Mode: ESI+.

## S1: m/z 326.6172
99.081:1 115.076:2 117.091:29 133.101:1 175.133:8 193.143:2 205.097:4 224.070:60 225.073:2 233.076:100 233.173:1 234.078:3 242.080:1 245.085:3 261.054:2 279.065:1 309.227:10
No annotation. RT 5.5 min.

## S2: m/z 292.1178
95.049:5[C6H7O+] 96.045:4 109.065:5[C7H9O+] 110.060:3 124.076:14[C7H10NO+] 134.060:6[C8H8NO+] 138.055:3 141.054:16[C7H9O3+] 150.055:5[C8H8NO2+] 152.070:17[C8H10NO2+] 154.050:4 168.065:7[C8H10NO3+] 172.112:4 178.050:14[C9H8NO3+] 178.086:5[C10H12NO2+] 190.086:4 190.122:7[C12H16NO+] 196.060:26[C9H10NO4+ (C6H8O lost)] 200.107:21[C13H14NO+ (C2H4O4 lost)] 201.091:6[C13H13O2+ (C2H5NO3 lost)] 202.086:3 204.065:7[C11H10NO3+ (C4H8O2 lost)] 204.101:4 211.096:6[C11H15O4+ (C4H3NO lost)] 218.083:7 218.117:27[C13H16NO2+ (C2H2O3 lost)] 228.102:49[C14H14NO2+ (CH2O2 + H2O lost)] 229.086:12[C14H13O3+ (CH5NO2 lost)] 232.096:5[C13H14NO3+ (C2H4O2 lost)] 234.112:3 246.112:57[C14H16NO3+ (CH2O2 lost)] 256.096:14[C15H14NO3+ (2 H2O lost)] 257.080:6[C15H13O4+ (H2O + NH3 lost)] 262.107:14[C14H16NO4+ (CH2O lost)] 274.107:100[C15H16NO4+ (H2O lost)] 292.117:53[C15H18NO5+ precursor]
Ion C15H18NO5+, likely [M+H]+ of C15H17NO5; structure open. (p = 0.85). RT 5.6 min.

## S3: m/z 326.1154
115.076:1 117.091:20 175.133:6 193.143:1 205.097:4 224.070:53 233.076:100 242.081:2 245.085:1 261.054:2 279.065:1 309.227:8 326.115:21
No confident match or formula. RT 5.5 min.

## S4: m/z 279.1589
83.050:24[C5H7O+] 85.065:78[C5H9O+] 95.050:20[C6H7O+] 97.065:17[C6H9O+] 99.044:100[C5H7O2+] 105.070:17[C8H9+] 107.086:20[C8H11+] 109.065:17[C7H9O+] 113.060:37[C6H9O2+] 119.086:23[C9H11+] 121.065:18[C8H9O+] 123.081:19 133.101:22 135.080:68 143.085:17[C11H11+] 145.101:15 147.080:26[C10H11O+] 157.101:36[C12H13+] 159.117:21[C12H15+] 161.096:33[C11H13O+] 163.075:22[C10H11O2+] 165.091:32[C10H13O2+] 173.132:17[C13H17+] 175.112:56[C12H15O+] 185.096:24[C13H13O+ (C3H10O3 lost)] 195.101:29[C11H15O3+ (C5H8O lost)] 197.132:15[C15H17+ (CH6O4 lost)] 201.127:34[C14H17O+ (C2H6O3 lost)] 203.107:68[C13H15O2+ (C3H8O2 lost)] 215.143:21[C15H19O+ (CH2O2 + H2O lost)] 219.138:38[C14H19O2+ (C2H4O2 lost)] 221.117:37[C13H17O3+ (C3H6O lost)] 233.153:21[C15H21O2+ (CH2O2 lost)] 243.138:45[C16H19O2+ (2 H2O lost)] 261.148:79[C16H21O3+ (H2O lost)] 279.158:61[C16H23O4+ precursor]
The ion is C16H23O4+. (p = 1.00). RT 5.5 min.

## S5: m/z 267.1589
83.050:3 93.070:2 95.049:2 95.086:2 97.065:2 99.044:2 107.086:3 109.065:3 109.101:2 113.060:2 119.086:2 121.065:2 123.081:3 125.096:3 135.080:2 137.060:2 137.096:4[C9H13O+] 139.075:2 147.080:2 149.096:2 151.075:2 153.091:4[C9H13O2+] 161.096:2 165.091:22[C10H13O2+] 179.107:2 181.086:4[C10H13O3+ (C5H10O lost)] 183.101:90[C10H15O3+ (C5H8O lost)] 189.127:2 193.086:5[C11H13O3+ (C4H10O lost)] 203.106:2 207.101:2 221.116:2 231.137:2 249.112:2 249.148:11[C15H21O3+ (H2O lost)] 267.159:100[C15H23O4+ precursor]
The ion is C15H23O4+. (p = 1.00). RT 5.5 min.

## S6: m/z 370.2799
85.065:2 87.081:3 95.049:1 97.065:2 99.081:4[C6H11O+] 101.060:13[C5H9O2+] 101.096:4 103.076:100[C5H11O2+] 115.076:11[C6H11O2+] 117.055:4[C5H9O3+] 117.091:81[C6H13O2+] 121.086:1 131.070:5[C6H11O3+] 143.107:1 161.117:44[C8H17O3+] 175.133:24[C9H19O3+] 179.128:5[C8H19O4+] 193.143:1 219.159:17 233.174:3 237.170:12[C11H25O5+] 277.201:3 295.211:7[C14H31O6+ (C3H9NO lost)] 317.138:1 335.149:2 353.164:1 353.253:47[C17H37O7+ (NH3 lost)]
Ion C17H40NO7+, likely [M+NH4]+ of C17H36O7; structure open. Class: Organooxygen compounds. (p = 0.98). RT 5.6 min.
Candidates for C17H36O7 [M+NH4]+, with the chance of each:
  CC(O)COC(C)COC(C)COC(C)COC(C)COCCO (in silico), p=7%
  OCCCOCCCOCCCOCCCOCCOCCCO (in silico), p=3%
  other, p=90%

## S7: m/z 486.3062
79.055:3 81.070:6[C6H9+] 83.050:23[C5H7O+] 91.055:4[C7H7+] 93.070:47[C7H9+] 95.050:100[C6H7O+] 95.086:4[C7H11+] 97.065:8[C6H9O+] 99.044:4 105.070:5[C8H9+] 107.086:9[C8H11+] 109.065:9[C7H9O+] 109.101:4[C8H13+] 111.044:3 111.081:18[C7H11O+] 113.060:16[C6H9O2+] 119.086:5[C9H11+] 121.065:3 121.101:7 123.081:5 125.060:40[C7H9O2+] 133.101:5 135.080:85 135.116:3 137.096:3 145.101:7 147.080:3 149.096:3 151.075:3 153.091:45[C9H13O2+] 159.117:3 161.096:5[C11H13O+] 163.112:71[C11H15O+] 171.102:9[C9H15O3+] 181.122:56[C11H17O2+] 197.117:3
The ion is C25H44NO8+. (p = 0.98). RT 5.6 min.

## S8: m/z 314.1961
83.050:34[C5H7O+] 85.065:96[C5H9O+] 95.049:8[C6H7O+] 99.044:100[C5H7O2+] 101.060:33[C5H9O2+] 105.070:11[C8H9+] 107.086:10[C8H11+] 113.060:48[C6H9O2+] 119.085:16[C9H11+] 121.065:10[C8H9O+] 123.080:10 133.101:27 147.080:14[C10H11O+] 157.101:22[C12H13+] 159.116:10[C12H15+] 161.096:24[C11H13O+] 165.091:33[C10H13O2+] 173.132:14[C13H17+] 175.111:39 179.106:28[C11H15O2+] 183.116:10[C14H15+] 185.096:20[C13H13O+] 191.106:8 193.122:17[C12H17O2+] 197.132:14[C15H17+] 201.127:24[C14H17O+] 203.106:67[C13H15O2+] 215.101:10 215.142:15[C15H19O+ (CH9NO4 lost)] 219.137:19[C14H19O2+ (C2H9NO3 lost)] 221.117:35[C13H17O3+ (C3H11NO2 lost)] 225.127:10 233.153:27[C15H21O2+ (CH7NO3 lost)] 243.137:57[C16H19O2+ (H9NO3 lost)] 261.148:84 279.158:57
Ion C16H28NO5+, likely [M+NH4]+ of C16H24O5; structure open. (p = 0.99). RT 5.4 min.

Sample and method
Species named by the depositors: Bacillariophyta
Instrument: Q Exactive
Preparation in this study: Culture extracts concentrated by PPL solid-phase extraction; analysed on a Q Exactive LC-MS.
Extract: PPL solid-phase extraction
Project: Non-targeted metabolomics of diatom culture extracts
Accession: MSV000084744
